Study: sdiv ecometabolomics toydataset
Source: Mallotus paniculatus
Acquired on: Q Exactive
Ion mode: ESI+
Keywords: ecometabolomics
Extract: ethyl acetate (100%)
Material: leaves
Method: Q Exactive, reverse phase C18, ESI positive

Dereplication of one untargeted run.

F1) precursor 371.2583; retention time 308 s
strong (>30%): 113.060 [C6H9O2+] 259.206 [C18H27O+] 283.205 [C20H27O+ (C4H8O2 lost)] 353.247 [C24H33O2+ (H2O lost)] 371.254
medium (5-30%): 57.071 [C4H9+] 95.086 [C7H11+] 149.023 [C8H5O3+] 203.143 [C14H19O+] 215.143 [C15H19O+] 227.142 [C16H19O+] 257.190 [C18H25O+] 285.185 [C19H25O2+ (C5H10O lost)] 311.201 [C21H27O2+ (C3H8O lost)]
Result: Ion formula C24H35O3+; adduct and structure open.

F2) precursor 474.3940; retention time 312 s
strong (>30%): 109.102 [C8H13+] 405.161 421.346 [C30H45O+ (2 H2O + NH3 lost)] 439.357 [C30H47O2+ (H2O + NH3 lost)]
medium (5-30%): 81.071 [C6H9+] 95.086 [C7H11+] 107.086 [C8H11+] 119.086 [C9H11+] 121.102 [C9H13+] 135.117 [C10H15+] 161.132 [C12H17+] 173.133 [C13H17+] 187.149 [C14H19+] 403.336 [C30H43+ (H9NO3 lost)]
Result: C30H52NO3+; most likely C30H48O3 as [M+NH4]+. No structure assigned.
Candidates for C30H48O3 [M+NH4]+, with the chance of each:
Lucidadiol, CC(=CCCC(C)C1CCC2(C)C3=C(CCC12C)C1(C)CCC(O)C(C)(C)C1CC3=O)CO: 33%
CC(C)=CCCC(C)(O)C1CCC2(C)C3CC=C4C(CCC(O)C4(C)C)C3(C)C(=O)CC12C: 18%
something else: 49%

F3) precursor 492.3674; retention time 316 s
strong (>30%): 411.326 [C28H43O2+ (CH7NO3 lost)] 429.336 [C28H45O3+ (CH5NO2 lost)]
medium (5-30%): 85.066 [C5H9O+] 95.086 [C7H11+] 121.101 [C9H13+] 145.101 [C11H13+] 149.132 [C11H17+] 201.164 [C15H21+] 205.159 [C14H21O+] 219.174 [C15H23O+] 369.315 [C26H41O+] 393.315 [C28H41O+ (CH9NO4 lost)] 457.331 [C29H45O4+ (H2O + NH3 lost)] 492.369 [precursor]
Result: Ion formula C29H50NO5+; adduct and structure open.

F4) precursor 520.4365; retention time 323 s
strong (>30%): 439.358 [C30H47O2+ (C2H11NO2 lost)] 457.368 [C30H49O3+ (C2H9NO lost)]
medium (5-30%): 81.071 [C6H9+] 95.086 [C7H11+] 107.086 [C8H11+] 109.102 [C8H13+] 121.101 [C9H13+] 123.117 [C9H15+] 201.164 [C15H21+] 207.174 [C14H23O+] 215.180 [C16H23+] 233.190 [C16H25O+] 421.347 [C30H45O+ (C2H13NO3 lost)] 520.437 [precursor]
Result: C32H58NO4+; most likely C32H54O4 as [M+NH4]+. No structure assigned.

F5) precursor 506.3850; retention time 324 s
strong (>30%): 203.180 [C15H23+] 425.342 [C29H45O2+ (CH7NO3 lost)] 443.352 [C29H47O3+ (CH5NO2 lost)] 471.347 [C30H47O4+ (H2O + NH3 lost)]
medium (5-30%): 95.086 [C7H11+] 107.086 [C8H11+] 109.102 [C8H13+] 121.102 [C9H13+] 133.102 [C10H13+] 147.117 [C11H15+] 149.133 [C11H17+] 189.164 [C14H21+] 201.164 [C15H21+] 506.387 [precursor]
Result: Ion formula C30H52NO5+; adduct and structure open.

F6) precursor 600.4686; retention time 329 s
strong (>30%): 57.071 [C4H9+] 89.061 [C4H9O2+] 133.086 [C6H13O3+] 583.442 [C30H63O10+ (NH3 lost)] 600.470 [precursor]
medium (5-30%): 71.086 [C5H11+] 73.066 [C4H9O+] 85.102 [C6H13+] 177.112 [C8H17O4+] 257.248 [C16H33O2+] 415.253
weak (<5%): 87.045 117.092 [C6H13O2+] 301.274 [C18H37O3+]
Result: Putatively Polidocanol (C30H62O10, [M+NH4]+): C(COCCOCCCCCCCCCCCC)OCCOCCOCCOCCOCCOCCOCCO The spectrum does not place double bonds or branches. Compound class: Organic oxygen compounds / Organooxygen compounds.

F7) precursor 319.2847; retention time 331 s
strong (>30%): 57.071 [C4H9+] 71.086 [C5H11+] 89.061 151.097 [C6H15O4+]
medium (5-30%): 85.102 [C6H13+] 107.070 [C4H11O3+] 133.086 319.283 [precursor]
Result: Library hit: Triethylene Glycol Monododecyl Ether; C18H38O4; [M+H]+; CCCCCCCCCCCCOCCOCCOCCO. Branching and double-bond position are not determined by this spectrum.

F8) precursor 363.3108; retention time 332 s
strong (>30%): 89.061 133.086 363.311 [precursor]
medium (5-30%): 57.071 [C4H9+] 71.086 [C5H11+] 85.102 [C6H13+] 107.071 [C4H11O3+] 195.123 [C8H19O5+]
weak (<5%): 73.066 [C4H9O+] 99.117 [C7H15+] 151.097 [C6H15O4+] 177.112 241.960 342.150
Result: [M+H]+ of 3,6,9,12-Tetraoxatetracosan-1-ol (C20H42O5); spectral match. CCCCCCCCCCCCOCCOCCOCCOCCO The spectrum does not place double bonds or branches.

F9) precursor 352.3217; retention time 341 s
strong (>30%): 67.055 [C5H7+] 81.071 [C6H9+] 95.086 [C7H11+] 109.102 [C8H13+] 335.295 [C22H39O2+ (NH3 lost)] 352.322 [precursor]
medium (5-30%): 57.071 [C4H9+] 69.071 [C5H9+] 71.086 [C5H11+] 83.086 [C6H11+] 123.117 [C9H15+] 137.132 [C10H17+] 141.127 [C9H17O+] 317.284 [C22H37O+ (H2O + NH3 lost)]
Result: Ion formula C22H42NO2+; adduct and structure open. Likely class: Fatty Acyls.

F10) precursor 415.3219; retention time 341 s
strong (>30%): 95.086 [C7H11+] 107.086 [C8H11+] 109.102 [C8H13+] 121.102 [C9H13+] 133.102 [C10H13+] 135.117 [C10H15+] 147.117 [C11H15+] 159.118 [C12H15+] 177.128 [C12H17O+] 195.139 [C12H19O2+] 201.165 [C15H21+] 397.311 415.322 [precursor]
medium (5-30%): 93.071 [C7H9+]
Result: Level 3: related to the [M+H-H2O]+ ion of Obeticholic acid, CCC1C(O)C2C3CCC(C(C)CCC(=O)O)C3(C)CCC2C2(C)CCC(O)CC12, with +C (+12.0000 Da). Ion formula C27H43O3+. The link is tentative.

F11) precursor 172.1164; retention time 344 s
strong (>30%): 57.071 [C4H9+] 59.991 [CH2NS+] 116.054 [C5H10NS+ (C4H8 lost)]
weak (<5%): 94.033 148.978 172.116 [precursor]
Result: C9H18NS+; most likely C9H17NS as [M+H]+. No structure assigned.
Candidates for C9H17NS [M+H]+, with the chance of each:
1-isothiocyanato-2,4,4-trimethylpentane, CC(CN=C=S)CC(C)(C)C: 15%
CC(C)CCCCCN=C=S (in silico): 7%
1-isothiocyanatooctane, CCCCCCCCN=C=S: 5%
something else: 73%

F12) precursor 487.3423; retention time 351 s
strong (>30%): 469.332 [C30H45O4+ (H2O lost)]
medium (5-30%): 383.211 423.325 [C29H43O2+ (CH2O2 + H2O lost)] 487.346 [precursor]
weak (<5%): 95.086 107.086 109.102 121.101 137.133 149.133 191.180 381.319 383.169 383.258
Result: Ion formula C30H47O5+; adduct and structure open.

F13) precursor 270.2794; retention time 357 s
strong (>30%): 71.086 [C5H11+] 158.154 [C9H20NO+] 270.279 [precursor]
medium (5-30%): 57.071 [C4H9+]
weak (<5%): 66.045 173.029 204.842
Result: C17H36NO+; most likely C17H35NO as [M+H]+. No structure assigned.
Candidates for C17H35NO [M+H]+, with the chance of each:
N,N-bis(2-ethylhexyl)formamide, CCCCC(CC)CN(C=O)CC(CC)CCCC: 28%
N,N-dioctylformamide, CCCCCCCCN(C=O)CCCCCCCC: 6%
N-octylnonanamide, CCCCCCCCNC(=O)CCCCCCCC: 4%
something else: 62%

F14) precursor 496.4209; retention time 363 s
strong (>30%): 89.060 133.086 283.175 [C12H27O7+]
medium (5-30%): 177.112 479.393 [C26H55O7+ (NH3 lost)] 496.420 [precursor]
weak (<5%): 57.071 71.086 87.045 383.176 383.218
Result: C26H58NO7+; most likely C26H54O7 as [M+NH4]+. No structure assigned. Likely class: Organooxygen compounds.
Candidates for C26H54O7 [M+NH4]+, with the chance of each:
3,6,9,12,15,18-Hexaoxadotriacontan-1-ol, CCCCCCCCCCCCCCOCCOCCOCCOCCOCCOCCO: 30%
CCCCCCCCCCCCC(C)OCCOCCOCCOCCOCCOCCO (in silico): 7%
something else: 63%

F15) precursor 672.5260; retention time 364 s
strong (>30%): 89.061 [C4H9O2+] 133.086 [C6H13O3+] 672.526 [precursor]
medium (5-30%): 177.113 [C8H17O4+] 459.281 [C20H43O11+] 513.817
weak (<5%): 78.016 87.045 92.003 270.060 292.163
Result: C34H74NO11+; most likely C34H70O11 as [M+NH4]+. No structure assigned.
Candidates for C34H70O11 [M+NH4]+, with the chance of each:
CCCCCCCCCCCCCCOCCOCCOCCOCCOCCOCCOCCOCCOCCOCCO: 28%
CCCCCCCCCCCCC(C)OCCOCCOCCOCCOCCOCCOCCOCCOCCOCCO (in silico): 5%
something else: 67%

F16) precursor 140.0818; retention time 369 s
strong (>30%): 98.072 [C4H8N3+ (C2H2O lost)] 99.056 [C4H7N2O+ (C2H3N lost)] 122.071 [C6H8N3+ (H2O lost)] 140.082 [precursor]
medium (5-30%): 57.046 [C2H5N2+ (C4H5NO lost)] 58.030 [C2H4NO+ (C4H6N2 lost)] 72.045 [C3H6NO+ (C3H4N2 lost)] 74.097 116.972
weak (<5%): 57.936 71.061 [C3H7N2+ (C3H3NO lost)] 81.045 82.066 97.076
Result: Ion formula C6H10N3O+; adduct and structure open. Likely class: Organonitrogen compounds.

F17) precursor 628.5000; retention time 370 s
strong (>30%): 89.060 [C4H9O2+] 133.086 [C6H13O3+] 628.500 [precursor]
medium (5-30%): 57.071 [C4H9+] 71.086 [C5H11+] 85.102 [C6H13+] 87.045 [C4H7O2+] 383.171 383.213 415.253 [C18H39O10+] 611.472 [C32H67O10+ (NH3 lost)]
weak (<5%): 177.112 [C8H17O4+] 383.255 441.811
Result: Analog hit: Polidocanol | CCCCCCCCCCCCOCCOCCOCCOCCOCCOCCOCCOCCOCCO | [M+NH4]+ | delta +28.0313 | +C2H4. Likely C32H66O10, observed as [M+NH4]+. Treat the relationship as a lead only.

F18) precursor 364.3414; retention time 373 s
strong (>30%): 89.060 151.096 [C6H15O4+] 347.315 [C20H43O4+ (NH3 lost)]
medium (5-30%): 57.071 [C4H9+] 71.086 [C5H11+] 85.102 [C6H13+] 133.086
weak (<5%): 73.029
Result: C20H46NO4+; most likely C20H42O4 as [M+NH4]+. No structure assigned. Likely class: Organooxygen compounds.
Candidates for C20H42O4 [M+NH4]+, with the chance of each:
2-[2-(2-tetradecoxyethoxy)ethoxy]ethanol, CCCCCCCCCCCCCCOCCOCCOCCO: 50%
something else: 50%

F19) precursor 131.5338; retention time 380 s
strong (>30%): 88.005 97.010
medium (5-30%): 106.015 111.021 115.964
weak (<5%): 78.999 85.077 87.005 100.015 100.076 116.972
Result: Not annotated.

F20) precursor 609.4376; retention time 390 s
strong (>30%): 393.352 411.362 [C29H47O+]
medium (5-30%): 81.071 [C6H9+] 95.086 [C7H11+] 157.102 [C12H13+] 159.117 [C12H15+] 161.133 [C12H17+] 191.055 [C7H11O6+] 309.280 [C20H37O2+] 310.283 383.190 383.233 383.360 429.373 [C29H49O2+]
Result: C35H61O8+; most likely C35H60O8 as [M+H]+. No structure assigned.

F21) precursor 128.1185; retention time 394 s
strong (>30%): 70.066 [C4H8N+ (C2H6N2 lost)] 85.077 [C4H9N2+ (C2H5N lost)] 111.092 [C6H11N2+ (NH3 lost)]
medium (5-30%): 59.061 [C2H7N2+ (C4H7N lost)] 86.061 128.118 [precursor]
weak (<5%): 58.066 [C3H8N+ (C3H6N2 lost)] 100.087
Result: C6H14N3+; most likely C6H13N3 as [M+H]+. No structure assigned.
Candidates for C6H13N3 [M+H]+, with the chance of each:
2-(2-methyl-4,5-dihydroimidazol-1-yl)ethanamine, CC1=NCCN1CCN: 23%
(2-methyl-1,4,5,6-tetrahydropyrimidin-6-yl)methanamine, CC1=NCCC(CN)N1: 6%
2,6-dimethyl-1,4,5,6-tetrahydropyrimidin-4-amine, CC1=NC(N)CC(C)N1: 4%
something else: 67%

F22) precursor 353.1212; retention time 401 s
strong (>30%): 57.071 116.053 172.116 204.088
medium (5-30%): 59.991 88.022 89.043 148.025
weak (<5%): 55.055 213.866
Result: Not annotated.

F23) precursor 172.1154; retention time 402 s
strong (>30%): 57.071 [C4H9+] 59.991 [CH2NS+] 116.053 [C5H10NS+ (C4H8 lost)]
medium (5-30%): 100.113 [C6H14N+ (C3H4S lost)] 101.116 172.115 [precursor]
weak (<5%): 72.045 94.033
Result: Ion formula C9H18NS+; adduct and structure open. Likely class: Isothiocyanates.

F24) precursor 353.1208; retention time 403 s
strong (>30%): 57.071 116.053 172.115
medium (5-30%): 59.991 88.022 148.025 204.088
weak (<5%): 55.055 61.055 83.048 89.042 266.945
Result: Unassigned.

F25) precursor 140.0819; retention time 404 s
strong (>30%): 98.072 [C4H8N3+ (C2H2O lost)] 99.056 [C4H7N2O+ (C2H3N lost)] 122.072 [C6H8N3+ (H2O lost)] 140.082 [precursor]
medium (5-30%): 57.046 [C2H5N2+ (C4H5NO lost)] 58.030 [C2H4NO+ (C4H6N2 lost)] 71.061 [C3H7N2+ (C3H3NO lost)] 72.045 [C3H6NO+ (C3H4N2 lost)] 74.097 116.972
weak (<5%): 81.045 97.076 99.092 114.089
Result: Ion formula C6H10N3O+; adduct and structure open. Likely class: Organonitrogen compounds.

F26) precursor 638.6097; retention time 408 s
strong (>30%): 283.264 [C18H35O2+] 311.295 [C20H39O2+] 638.610 [precursor]
medium (5-30%): 71.086 [C5H11+] 383.209 383.251
weak (<5%): 57.071 [C4H9+] 95.086 [C7H11+] 114.110 203.003 283.296 383.164 419.298 626.545
Result: Ion formula C40H80NO4+; adduct and structure open.

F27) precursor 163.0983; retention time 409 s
strong (>30%): 54.035 [C3H4N+] 81.046 [C4H5N2+ (C4H6N2 lost)] 82.053 122.072 [C6H8N3+ (C2H3N lost)] 123.080 [C6H9N3+•] 133.029 163.098 [precursor]
medium (5-30%): 95.050 95.061 [C5H7N2+ (C3H4N2 lost)] 135.044 136.087 [C7H10N3+ (HCN lost)] 140.082
weak (<5%): 79.055 105.045
Result: Ion formula C8H11N4+; adduct and structure open.

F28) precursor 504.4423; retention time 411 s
strong (>30%): 423.363 [C30H47O+ (C2H11NO2 lost)] 504.442 [precursor]
medium (5-30%): 95.086 [C7H11+] 109.102 [C8H13+] 121.102 [C9H13+] 133.101 [C10H13+] 147.117 [C11H15+] 163.149 [C12H19+] 165.128 [C11H17O+] 177.164 [C13H21+] 217.196 [C16H25+] 383.171 383.213 441.372 [C30H49O2+ (C2H9NO lost)]
Result: Ion formula C32H58NO3+; adduct and structure open.

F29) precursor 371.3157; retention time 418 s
strong (>30%): 71.086 [C5H11+] 101.060 [C5H9O2+] 111.044 [C6H7O2+] 129.055 [C6H9O3+] 147.065 [C6H11O4+]
medium (5-30%): 55.055 [C4H7+] 57.071 [C4H9+ (*CCCC)] 83.050 [C5H7O+] 259.191 [C14H27O4+ (*OC(=O)CCCCC(=O)OCC(CC)CCCC)]
weak (<5%): 129.857 211.786 224.244 241.179 [C14H25O3+ (*C(=O)CCCCC(=O)OCC(CC)CCCC)] 358.935
Result: Putatively Di(2-ethylhexyl) adipate (C22H42O4, [M+H]+): CCCCC(CC)COC(=O)CCCCC(=O)OCC(CC)CCCC No standard was run, so an isomer is possible. Belongs to Lipids and lipid-like molecules > Fatty Acyls.

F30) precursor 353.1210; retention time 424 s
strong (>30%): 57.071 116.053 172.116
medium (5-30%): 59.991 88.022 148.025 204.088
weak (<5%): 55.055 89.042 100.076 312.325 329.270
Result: Unassigned.

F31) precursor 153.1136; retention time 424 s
strong (>30%): 110.072 [C5H8N3+ (C2H5N lost)] 112.087 [C5H10N3+ (C2H3N lost)] 153.114 [precursor]
medium (5-30%): 70.066 [C4H8N+ (C3H5N3 lost)] 71.061 [C3H7N2+ (C4H6N2 lost)] 85.077 [C4H9N2+ (C3H4N2 lost)] 89.003 95.061 [C5H7N2+ (C2H6N2 lost)] 98.008 111.080 111.092 [C6H11N2+ (CH2N2 lost)] 136.087 [C7H10N3+ (NH3 lost)]
weak (<5%): 68.050 [C4H6N+ (C3H7N3 lost)] 112.018
Result: Ion formula C7H13N4+; adduct and structure open.

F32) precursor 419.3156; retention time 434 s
strong (>30%): 57.071 [C4H9+] 71.086 [C5H11+] 85.102 [C6H13+] 149.023 [C8H5O3+]
medium (5-30%): 127.148 [C9H19+] 383.183 383.229
weak (<5%): 167.034 [C8H7O4+] 242.024 339.274 383.069 383.132 389.396
Result: Best formula C26H42O4 as [M+H]+; not identified further.

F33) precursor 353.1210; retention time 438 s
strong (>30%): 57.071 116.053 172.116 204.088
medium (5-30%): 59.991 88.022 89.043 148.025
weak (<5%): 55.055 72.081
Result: Unassigned.
